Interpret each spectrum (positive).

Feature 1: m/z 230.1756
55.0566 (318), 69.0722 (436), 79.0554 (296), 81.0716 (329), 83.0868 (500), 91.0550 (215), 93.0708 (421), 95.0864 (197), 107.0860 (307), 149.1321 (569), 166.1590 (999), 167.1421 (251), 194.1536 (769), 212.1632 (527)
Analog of Dodecanedioic acid (O=C(O)CCCCCCCCCCC(=O)O); mass difference -0.9840, +HN -O. Formula C12H23NO3, [M+H]+. Most simply O replaced by NH (such as acid to amide), position undetermined. The scaffold is a hypothesis. It comes off at 4.4 min.
Annotated peaks: m/z 79.0554 C6H7+ loss of C6H17NO3; m/z 81.0716 C6H9+ loss of C6H15NO3; m/z 83.0868 C6H11+ loss of C6H13NO3; m/z 91.0550 C7H7+ loss of C5H17NO3; m/z 93.0708 C7H9+ loss of C5H15NO3; m/z 95.0864 C7H11+ loss of C5H13NO3; m/z 107.0860 C8H11+ loss of C4H13NO3; m/z 149.1321 C11H17+ loss of CH7NO3; m/z 166.1590 C11H20N+ loss of CH2O2 + H2O; m/z 167.1421 C11H19O+ loss of CH5NO2; m/z 194.1536 C12H20NO+ loss of 2 H2O; m/z 212.1632 C12H22NO2+ loss of H2O

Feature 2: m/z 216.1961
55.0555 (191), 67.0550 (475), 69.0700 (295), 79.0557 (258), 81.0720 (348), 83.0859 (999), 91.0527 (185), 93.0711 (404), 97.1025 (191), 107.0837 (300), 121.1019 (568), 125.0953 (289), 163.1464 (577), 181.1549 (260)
Ion formula C12H26NO2+; adduct and structure open. It comes off at 4.5 min.
Annotated peaks: m/z 55.0555 C4H7+ loss of C8H19NO2; m/z 67.0550 C5H7+ loss of C7H19NO2; m/z 69.0700 C5H9+ loss of C7H17NO2; m/z 79.0557 C6H7+ loss of C6H19NO2; m/z 83.0859 C6H11+ loss of C6H15NO2; m/z 93.0711 C7H9+ loss of C5H17NO2; m/z 97.1025 C7H13+ loss of C5H13NO2; m/z 121.1019 C9H13+ loss of C3H13NO2

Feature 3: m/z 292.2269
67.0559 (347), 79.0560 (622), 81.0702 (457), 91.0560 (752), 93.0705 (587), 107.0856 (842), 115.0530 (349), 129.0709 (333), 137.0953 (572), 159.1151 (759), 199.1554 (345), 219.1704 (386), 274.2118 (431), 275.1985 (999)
Ion formula C18H30NO2+; adduct and structure open. It comes off at 4.5 min.
Annotated peaks: m/z 81.0702 C6H9+; m/z 93.0705 C7H9+ loss of C11H21NO2; m/z 107.0856 C8H11+ loss of C10H19NO2; m/z 115.0530 C9H7+ loss of C9H23NO2; m/z 129.0709 C10H9+ loss of C8H21NO2; m/z 137.0953 C9H13O+ loss of C9H17NO; m/z 275.1985 C18H27O2+ loss of NH3
Ranked candidates: 0.10 Nandrolone, CC12CCC3C4CCC(=O)C=C4CCC3C1CCC2O as [M+NH4]+; 0.06 CC12CCC3C(CCC4NC(=O)CCC43C)C1CCC2O as [M+H]+; 0.03 2,6,10-trimethyl-14-oxopentadeca-2,6,10-trienamide, CC(=O)CCC=C(C)CCC=C(C)CCC=C(C)C(N)=O as [M+H]+; 0.81 not listed

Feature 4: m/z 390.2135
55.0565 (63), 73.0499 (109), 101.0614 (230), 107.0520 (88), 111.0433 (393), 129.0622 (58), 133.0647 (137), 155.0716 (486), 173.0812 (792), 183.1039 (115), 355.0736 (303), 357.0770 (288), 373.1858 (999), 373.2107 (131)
Ion C18H32NO8+, likely [M+NH4]+ of C18H28O8; structure open. It comes off at 4.7 min.
Annotated peaks: m/z 101.0614 C5H9O2+; m/z 111.0433 C6H7O2+; m/z 133.0647 C9H9O+; m/z 155.0716 C8H11O3+; m/z 173.0812 C8H13O4+; m/z 373.1858 C18H29O8+ loss of NH3
Ranked candidates for C18H28O8 [M+NH4]+: 0.11 O=C1CCCCC(=O)OCCOC(=O)CCCCC(=O)OCCCCO1 (in silico); 0.89 not listed

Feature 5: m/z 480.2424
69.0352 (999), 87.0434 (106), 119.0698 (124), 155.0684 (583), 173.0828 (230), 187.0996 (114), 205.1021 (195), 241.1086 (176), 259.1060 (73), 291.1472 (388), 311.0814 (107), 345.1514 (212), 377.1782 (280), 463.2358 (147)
Ion C21H38NO11+, likely [M+NH4]+ of C21H34O11; structure open. Class: Carboxylic acids and derivatives. It comes off at 4.7 min.
Annotated peaks: m/z 69.0352 C4H5O+; m/z 87.0434 C4H7O2+; m/z 119.0698 C5H11O3+; m/z 173.0828 C8H13O4+; m/z 205.1021 C16H13+; m/z 241.1086 C12H17O5+; m/z 291.1472 C13H23O7+ loss of C8H15NO4; m/z 377.1782 C17H29O9+ loss of C4H9NO2
Ranked candidates for C21H34O11 [M+NH4]+: 0.20 COC(=O)CC(C)OC(=O)CC(C)OC(=O)CC(C)OC(=O)CC(C)OC(=O)CC(C)O (in silico); 0.80 not listed

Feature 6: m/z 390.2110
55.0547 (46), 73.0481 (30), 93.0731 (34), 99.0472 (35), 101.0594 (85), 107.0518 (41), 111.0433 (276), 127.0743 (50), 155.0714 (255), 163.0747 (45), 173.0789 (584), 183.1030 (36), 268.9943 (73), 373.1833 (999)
Ion C18H32NO8+, likely [M+NH4]+ of C18H28O8; structure open. Class: Carboxylic acids and derivatives. It comes off at 4.7 min.
Annotated peaks: m/z 55.0547 C4H7+; m/z 101.0594 C5H9O2+; m/z 111.0433 C6H7O2+; m/z 127.0743 C7H11O2+; m/z 155.0714 C8H11O3+; m/z 163.0747 C10H11O2+; m/z 373.1833 C18H29O8+ loss of NH3
Ranked candidates for C18H28O8 [M+NH4]+: 0.11 O=C1CCCCC(=O)OCCOC(=O)CCCCC(=O)OCCCCO1 (in silico); 0.89 not listed

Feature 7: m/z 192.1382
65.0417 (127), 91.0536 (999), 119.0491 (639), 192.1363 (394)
Ion formula C12H18NO+; adduct and structure open. It comes off at 4.9 min.
Annotated peaks: m/z 91.0536 C7H7+ loss of C5H11NO; m/z 119.0491 C8H7O+ loss of C4H11N

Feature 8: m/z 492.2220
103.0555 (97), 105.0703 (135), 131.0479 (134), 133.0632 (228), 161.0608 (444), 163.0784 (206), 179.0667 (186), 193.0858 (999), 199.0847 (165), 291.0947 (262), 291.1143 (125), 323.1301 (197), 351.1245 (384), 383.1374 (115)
Ion formula C25H34NO9+; adduct and structure open. Class: Phenols. It comes off at 5.0 min.
Annotated peaks: m/z 103.0555 C8H7+; m/z 105.0703 C8H9+; m/z 131.0479 C9H7O+; m/z 161.0608 C10H9O2+; m/z 193.0858 C11H13O3+; m/z 383.1374 C18H23O9+ loss of C7H11N

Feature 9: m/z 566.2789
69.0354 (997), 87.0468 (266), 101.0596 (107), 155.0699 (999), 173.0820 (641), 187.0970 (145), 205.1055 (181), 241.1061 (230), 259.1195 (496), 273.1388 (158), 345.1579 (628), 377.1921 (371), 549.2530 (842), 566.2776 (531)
Ion C25H44NO13+, likely [M+NH4]+ of C25H40O13; structure open. It comes off at 5.0 min.
Annotated peaks: m/z 101.0596 C5H9O2+; m/z 155.0699 C8H11O3+; m/z 173.0820 C8H13O4+; m/z 187.0970 C9H15O4+; m/z 205.1055 C9H17O5+; m/z 241.1061 C12H17O5+; m/z 259.1195 C12H19O6+; m/z 345.1579 C16H25O8+; m/z 549.2530 C25H41O13+ loss of NH3; m/z 566.2776 C25H44NO13+ (precursor)
Ranked candidates for C25H40O13 [M+NH4]+: 0.19 COC(=O)CC(C)OC(=O)CC(C)OC(=O)CC(C)OC(=O)CC(C)OC(=O)CC(C)OC(=O)CC(C)O (in silico); 0.81 not listed

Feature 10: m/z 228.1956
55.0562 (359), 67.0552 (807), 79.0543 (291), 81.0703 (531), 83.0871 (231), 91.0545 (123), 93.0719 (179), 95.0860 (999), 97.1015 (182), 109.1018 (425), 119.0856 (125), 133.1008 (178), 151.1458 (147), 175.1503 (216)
Ion formula C13H26NO2+; adduct and structure open. It comes off at 5.1 min.
Annotated peaks: m/z 67.0552 C5H7+ loss of C8H19NO2; m/z 79.0543 C6H7+ loss of C7H19NO2; m/z 81.0703 C6H9+ loss of C7H17NO2; m/z 83.0871 C6H11+ loss of C7H15NO2; m/z 91.0545 C7H7+ loss of C6H19NO2; m/z 95.0860 C7H11+ loss of C6H15NO2; m/z 97.1015 C7H13+ loss of C6H13NO2; m/z 109.1018 C8H13+ loss of C5H13NO2; m/z 119.0856 C9H11+ loss of C4H15NO2; m/z 133.1008 C10H13+ loss of C3H13NO2

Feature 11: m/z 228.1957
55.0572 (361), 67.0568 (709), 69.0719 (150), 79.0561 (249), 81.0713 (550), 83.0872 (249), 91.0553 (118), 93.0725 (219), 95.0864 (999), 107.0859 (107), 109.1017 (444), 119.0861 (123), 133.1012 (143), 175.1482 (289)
Ion formula C13H26NO2+; adduct and structure open. It comes off at 5.2 min.
Annotated peaks: m/z 81.0713 C6H9+ loss of C7H17NO2; m/z 83.0872 C6H11+ loss of C7H15NO2; m/z 91.0553 C7H7+ loss of C6H19NO2; m/z 95.0864 C7H11+ loss of C6H15NO2; m/z 107.0859 C8H11+ loss of C5H15NO2; m/z 109.1017 C8H13+ loss of C5H13NO2; m/z 119.0861 C9H11+ loss of C4H15NO2; m/z 133.1012 C10H13+ loss of C3H13NO2; m/z 175.1482 C13H19+ loss of 2 H2O + NH3

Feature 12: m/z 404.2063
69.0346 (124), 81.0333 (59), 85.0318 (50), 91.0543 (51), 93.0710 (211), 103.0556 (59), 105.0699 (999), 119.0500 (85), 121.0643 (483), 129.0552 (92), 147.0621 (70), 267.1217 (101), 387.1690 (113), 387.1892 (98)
Ion formula C22H30NO6+; adduct and structure open. It comes off at 5.2 min.
Annotated peaks: m/z 69.0346 C4H5O+; m/z 81.0333 C5H5O+; m/z 91.0543 C7H7+; m/z 93.0710 C7H9+; m/z 103.0556 C8H7+; m/z 105.0699 C8H9+; m/z 119.0500 C8H7O+; m/z 121.0643 C8H9O+; m/z 129.0552 C6H9O3+; m/z 267.1217 C14H19O5+ loss of C8H11NO

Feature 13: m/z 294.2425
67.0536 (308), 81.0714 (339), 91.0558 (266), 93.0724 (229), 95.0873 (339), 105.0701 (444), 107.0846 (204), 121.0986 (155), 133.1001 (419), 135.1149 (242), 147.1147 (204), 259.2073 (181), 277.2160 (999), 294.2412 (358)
Ion formula C18H32NO2+; adduct and structure open. It comes off at 5.2 min.
Annotated peaks: m/z 67.0536 C5H7+; m/z 81.0714 C6H9+; m/z 91.0558 C7H7+; m/z 105.0701 C8H9+ loss of C10H23NO2; m/z 107.0846 C8H11+ loss of C10H21NO2; m/z 133.1001 C10H13+ loss of C8H19NO2; m/z 259.2073 C18H27O+ loss of H2O + NH3; m/z 277.2160 C18H29O2+ loss of NH3; m/z 294.2412 C18H32NO2+ (precursor)

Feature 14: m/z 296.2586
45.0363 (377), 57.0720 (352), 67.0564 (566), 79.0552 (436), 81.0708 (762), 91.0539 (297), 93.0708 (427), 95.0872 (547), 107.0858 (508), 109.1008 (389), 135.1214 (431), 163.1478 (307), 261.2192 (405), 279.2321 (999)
Ion formula C18H34NO2+; adduct and structure open. It comes off at 5.3 min.
Annotated peaks: m/z 79.0552 C6H7+; m/z 81.0708 C6H9+; m/z 91.0539 C7H7+; m/z 93.0708 C7H9+; m/z 95.0872 C7H11+; m/z 107.0858 C8H11+ loss of C10H23NO2; m/z 109.1008 C8H13+ loss of C10H21NO2; m/z 163.1478 C12H19+ loss of C6H15NO2; m/z 261.2192 C18H29O+ loss of H2O + NH3; m/z 279.2321 C18H31O2+ loss of NH3

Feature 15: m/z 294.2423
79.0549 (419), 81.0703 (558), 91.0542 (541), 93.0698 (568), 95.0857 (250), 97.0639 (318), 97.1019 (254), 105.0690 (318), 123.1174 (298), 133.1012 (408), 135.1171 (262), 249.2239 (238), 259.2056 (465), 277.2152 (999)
Ion formula C18H32NO2+; adduct and structure open. It comes off at 5.3 min.
Annotated peaks: m/z 79.0549 C6H7+; m/z 81.0703 C6H9+; m/z 91.0542 C7H7+; m/z 93.0698 C7H9+; m/z 95.0857 C7H11+ loss of C11H21NO2; m/z 97.0639 C6H9O+ loss of C12H23NO; m/z 97.1019 C7H13+ loss of C11H19NO2; m/z 105.0690 C8H9+ loss of C10H23NO2; m/z 123.1174 C9H15+ loss of C9H17NO2; m/z 133.1012 C10H13+ loss of C8H19NO2; m/z 135.1171 C10H15+ loss of C8H17NO2; m/z 249.2239 C17H29O+ loss of CH3NO; m/z 259.2056 C18H27O+ loss of H2O + NH3; m/z 277.2152 C18H29O2+ loss of NH3

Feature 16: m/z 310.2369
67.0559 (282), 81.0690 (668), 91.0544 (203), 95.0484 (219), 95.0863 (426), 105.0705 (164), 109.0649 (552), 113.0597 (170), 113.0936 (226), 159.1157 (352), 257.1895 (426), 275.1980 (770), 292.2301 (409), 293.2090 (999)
Ion formula C18H32NO3+; adduct and structure open. It comes off at 5.3 min.
Annotated peaks: m/z 67.0559 C5H7+; m/z 81.0690 C6H9+; m/z 91.0544 C7H7+; m/z 95.0484 C6H7O+; m/z 95.0863 C7H11+; m/z 105.0705 C8H9+; m/z 109.0649 C7H9O+; m/z 113.0597 C6H9O2+ loss of C12H23NO; m/z 159.1157 C12H15+ loss of C6H17NO3; m/z 257.1895 C18H25O+ loss of 2 H2O + NH3; m/z 292.2301 C18H30NO2+ loss of H2O; m/z 293.2090 C18H29O3+ loss of NH3

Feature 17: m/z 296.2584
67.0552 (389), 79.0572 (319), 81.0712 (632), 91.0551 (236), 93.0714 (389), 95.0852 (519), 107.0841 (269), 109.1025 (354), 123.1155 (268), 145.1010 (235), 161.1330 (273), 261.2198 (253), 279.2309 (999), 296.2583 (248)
Ion formula C18H34NO2+; adduct and structure open. It comes off at 5.3 min.
Annotated peaks: m/z 67.0552 C5H7+; m/z 81.0712 C6H9+; m/z 91.0551 C7H7+; m/z 93.0714 C7H9+; m/z 95.0852 C7H11+; m/z 109.1025 C8H13+ loss of C10H21NO2; m/z 123.1155 C9H15+ loss of C9H19NO2; m/z 145.1010 C11H13+ loss of C7H21NO2; m/z 161.1330 C12H17+ loss of C6H17NO2; m/z 261.2198 C18H29O+ loss of H2O + NH3; m/z 279.2309 C18H31O2+ loss of NH3; m/z 296.2583 C18H34NO2+ (precursor)

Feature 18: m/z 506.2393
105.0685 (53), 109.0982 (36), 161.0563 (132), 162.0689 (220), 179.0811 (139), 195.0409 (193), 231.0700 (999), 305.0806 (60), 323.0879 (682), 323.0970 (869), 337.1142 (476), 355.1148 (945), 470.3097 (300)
Unassigned. It comes off at 5.3 min.

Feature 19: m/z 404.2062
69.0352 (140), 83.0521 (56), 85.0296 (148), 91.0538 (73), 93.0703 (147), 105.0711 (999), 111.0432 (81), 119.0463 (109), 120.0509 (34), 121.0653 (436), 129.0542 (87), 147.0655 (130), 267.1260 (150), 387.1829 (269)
Ion formula C22H30NO6+; adduct and structure open. It comes off at 5.4 min.
Annotated peaks: m/z 85.0296 C4H5O2+; m/z 91.0538 C7H7+; m/z 93.0703 C7H9+; m/z 105.0711 C8H9+; m/z 111.0432 C6H7O2+; m/z 121.0653 C8H9O+; m/z 129.0542 C6H9O3+; m/z 147.0655 C6H11O4+; m/z 387.1829 C22H27O6+ loss of NH3

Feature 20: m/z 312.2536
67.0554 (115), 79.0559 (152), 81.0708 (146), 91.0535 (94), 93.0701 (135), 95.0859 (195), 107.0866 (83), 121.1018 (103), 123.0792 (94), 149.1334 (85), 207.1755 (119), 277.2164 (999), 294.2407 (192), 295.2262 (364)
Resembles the [M+NH4]+ spectrum of 5-(1,2,4a,5-tetramethyl-7-oxo-3,4,8,8a-tetrahydro-2H-naphthalen-1-yl)-3-methylpentanoic acid (CC1=CC(=O)CC2C1(C)CCC(C)C2(C)CCC(C)CC(=O)O, m/z 338.2690); the precursor differs by -C2H2. That gives C18H30O3 ([M+NH4]+). The link is tentative. It comes off at 5.4 min.
Annotated peaks: m/z 67.0554 C5H7+; m/z 79.0559 C6H7+; m/z 81.0708 C6H9+; m/z 91.0535 C7H7+; m/z 93.0701 C7H9+; m/z 95.0859 C7H11+; m/z 107.0866 C8H11+; m/z 121.1018 C9H13+ loss of C9H21NO3; m/z 123.0792 C8H11O+ loss of C10H23NO2; m/z 149.1334 C11H17+ loss of C7H17NO3; m/z 277.2164 C18H29O2+ loss of H2O + NH3; m/z 295.2262 C18H31O3+ loss of NH3

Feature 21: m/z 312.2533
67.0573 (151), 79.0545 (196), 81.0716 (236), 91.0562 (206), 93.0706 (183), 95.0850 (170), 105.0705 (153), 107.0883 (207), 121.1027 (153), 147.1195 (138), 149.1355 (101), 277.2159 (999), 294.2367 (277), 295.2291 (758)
Ion C18H34NO3+, likely [M+NH4]+ of C18H30O3; structure open. It comes off at 5.4 min.
Annotated peaks: m/z 79.0545 C6H7+; m/z 93.0706 C7H9+; m/z 95.0850 C7H11+; m/z 105.0705 C8H9+; m/z 121.1027 C9H13+ loss of C9H21NO3; m/z 277.2159 C18H29O2+ loss of H2O + NH3; m/z 295.2291 C18H31O3+ loss of NH3

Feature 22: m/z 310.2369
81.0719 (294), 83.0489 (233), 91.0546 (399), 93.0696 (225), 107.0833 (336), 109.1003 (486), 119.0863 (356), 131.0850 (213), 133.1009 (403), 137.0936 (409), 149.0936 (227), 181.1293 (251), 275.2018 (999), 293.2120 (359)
Ion formula C18H32NO3+; adduct and structure open. It comes off at 5.5 min.
Annotated peaks: m/z 83.0489 C5H7O+; m/z 91.0546 C7H7+; m/z 93.0696 C7H9+; m/z 109.1003 C8H13+; m/z 119.0863 C9H11+ loss of C9H21NO3; m/z 131.0850 C10H11+ loss of C8H21NO3; m/z 133.1009 C10H13+ loss of C8H19NO3; m/z 275.2018 C18H27O2+ loss of H2O + NH3; m/z 293.2120 C18H29O3+ loss of NH3

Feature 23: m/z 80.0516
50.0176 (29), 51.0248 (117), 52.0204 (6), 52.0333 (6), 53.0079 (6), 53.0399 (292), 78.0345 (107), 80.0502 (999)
Ion formula C5H6N+; adduct and structure open. Class: Pyridines and derivatives. It comes off at 5.6 min.
Annotated peaks: m/z 53.0399 C4H5+ loss of HCN; m/z 80.0502 C5H6N+ (precursor)

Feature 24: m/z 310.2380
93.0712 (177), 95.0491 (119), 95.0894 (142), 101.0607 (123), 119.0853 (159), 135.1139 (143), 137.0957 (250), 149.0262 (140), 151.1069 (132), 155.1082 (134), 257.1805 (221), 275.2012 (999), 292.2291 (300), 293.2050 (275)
Ion formula C18H32NO3+; adduct and structure open. It comes off at 5.6 min.
Annotated peaks: m/z 93.0712 C7H9+; m/z 95.0491 C6H7O+; m/z 101.0607 C5H9O2+; m/z 119.0853 C9H11+ loss of C9H21NO3; m/z 137.0957 C9H13O+ loss of C9H19NO2; m/z 155.1082 C9H15O2+ loss of C9H17NO; m/z 275.2012 C18H27O2+ loss of H2O + NH3; m/z 292.2291 C18H30NO2+ loss of H2O

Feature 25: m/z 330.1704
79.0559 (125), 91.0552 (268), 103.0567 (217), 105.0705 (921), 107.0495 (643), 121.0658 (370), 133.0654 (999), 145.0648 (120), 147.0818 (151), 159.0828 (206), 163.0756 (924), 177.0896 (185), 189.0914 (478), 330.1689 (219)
Level 3: C19H20O4 | [M+NH4]+ | 2,2`-{Methylenebis[(4,1-phenylene)oxymethylene]}bis(oxirane) or isomer | c1cc(OCC2CO2)ccc1Cc1ccc(OCC2CO2)cc1. It comes off at 5.6 min.
Annotated peaks: m/z 79.0559 C6H7+; m/z 91.0552 C7H7+; m/z 107.0495 C7H7O+; m/z 121.0658 C8H9O+; m/z 133.0654 C9H9O+ loss of C10H15NO3; m/z 145.0648 C10H9O+ loss of C9H15NO3; m/z 147.0818 C10H11O+ loss of C9H13NO3; m/z 163.0756 C10H11O2+ loss of C9H13NO2; m/z 189.0914 C12H13O2+ loss of C7H11NO2; m/z 330.1689 C19H24NO4+ (precursor)

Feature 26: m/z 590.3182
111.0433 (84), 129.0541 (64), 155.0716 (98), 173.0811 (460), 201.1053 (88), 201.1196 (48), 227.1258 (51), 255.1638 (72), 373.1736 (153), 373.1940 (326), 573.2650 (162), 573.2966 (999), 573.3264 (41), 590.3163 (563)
Ion formula C28H48NO12+; adduct and structure open. It comes off at 5.6 min.
Annotated peaks: m/z 111.0433 C6H7O2+; m/z 129.0541 C6H9O3+; m/z 155.0716 C8H11O3+; m/z 173.0811 C8H13O4+; m/z 573.2966 C28H45O12+ loss of NH3; m/z 590.3163 C28H48NO12+ (precursor)

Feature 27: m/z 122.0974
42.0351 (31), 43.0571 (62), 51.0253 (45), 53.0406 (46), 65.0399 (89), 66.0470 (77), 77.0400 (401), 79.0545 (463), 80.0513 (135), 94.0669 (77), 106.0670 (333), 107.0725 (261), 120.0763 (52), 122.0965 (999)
Ion C8H12N+, likely [M+H]+ of C8H11N; structure open. Class: Pyridines and derivatives. It comes off at 5.6 min.
Annotated peaks: m/z 42.0351 C2H4N+ loss of C6H8; m/z 65.0399 C5H5+ loss of C3H7N; m/z 77.0400 C6H5+ loss of C2H7N; m/z 79.0545 C6H7+ loss of C2H5N; m/z 122.0965 C8H12N+ (precursor)
Ranked candidates for C8H11N [M+H]+: 0.28 2,4,6-Trimethylpyridine, Cc1cc(C)nc(C)c1; 0.06 2,3,6-trimethylpyridine, Cc1ccc(C)c(C)n1; 0.04 2,3,5-Trimethylpyridine, Cc1cnc(C)c(C)c1; 0.62 not listed

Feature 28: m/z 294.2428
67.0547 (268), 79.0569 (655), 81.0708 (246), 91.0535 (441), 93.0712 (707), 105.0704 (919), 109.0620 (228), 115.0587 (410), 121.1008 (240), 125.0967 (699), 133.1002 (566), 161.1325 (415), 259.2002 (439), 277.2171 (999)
Ion formula C18H32NO2+; adduct and structure open. It comes off at 5.6 min.
Annotated peaks: m/z 67.0547 C5H7+; m/z 81.0708 C6H9+; m/z 91.0535 C7H7+; m/z 93.0712 C7H9+; m/z 105.0704 C8H9+ loss of C10H23NO2; m/z 121.1008 C9H13+ loss of C9H19NO2; m/z 125.0967 C8H13O+ loss of C10H19NO; m/z 133.1002 C10H13+ loss of C8H19NO2; m/z 161.1325 C12H17+ loss of C6H15NO2; m/z 277.2171 C18H29O2+ loss of NH3

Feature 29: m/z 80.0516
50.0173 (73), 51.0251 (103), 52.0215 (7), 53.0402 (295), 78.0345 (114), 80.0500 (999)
Ion formula C5H6N+; adduct and structure open. Class: Pyridines and derivatives. It comes off at 5.7 min.
Annotated peaks: m/z 53.0402 C4H5+ loss of HCN; m/z 80.0500 C5H6N+ (precursor)

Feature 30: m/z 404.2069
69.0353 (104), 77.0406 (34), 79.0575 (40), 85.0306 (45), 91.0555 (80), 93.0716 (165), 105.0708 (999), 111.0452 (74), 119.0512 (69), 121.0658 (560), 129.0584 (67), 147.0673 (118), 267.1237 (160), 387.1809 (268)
Ion formula C22H30NO6+; adduct and structure open. It comes off at 5.7 min.
Annotated peaks: m/z 91.0555 C7H7+; m/z 93.0716 C7H9+; m/z 105.0708 C8H9+; m/z 111.0452 C6H7O2+; m/z 121.0658 C8H9O+; m/z 267.1237 C14H19O5+ loss of C8H11NO; m/z 387.1809 C22H27O6+ loss of NH3

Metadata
Source given for the study: unidentified soil organisms
MS platform: TripleTOF 5600
This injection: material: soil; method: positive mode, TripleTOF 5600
Project: Nitrogen deposition soil samples
Keywords: untargeted soil metabolomics
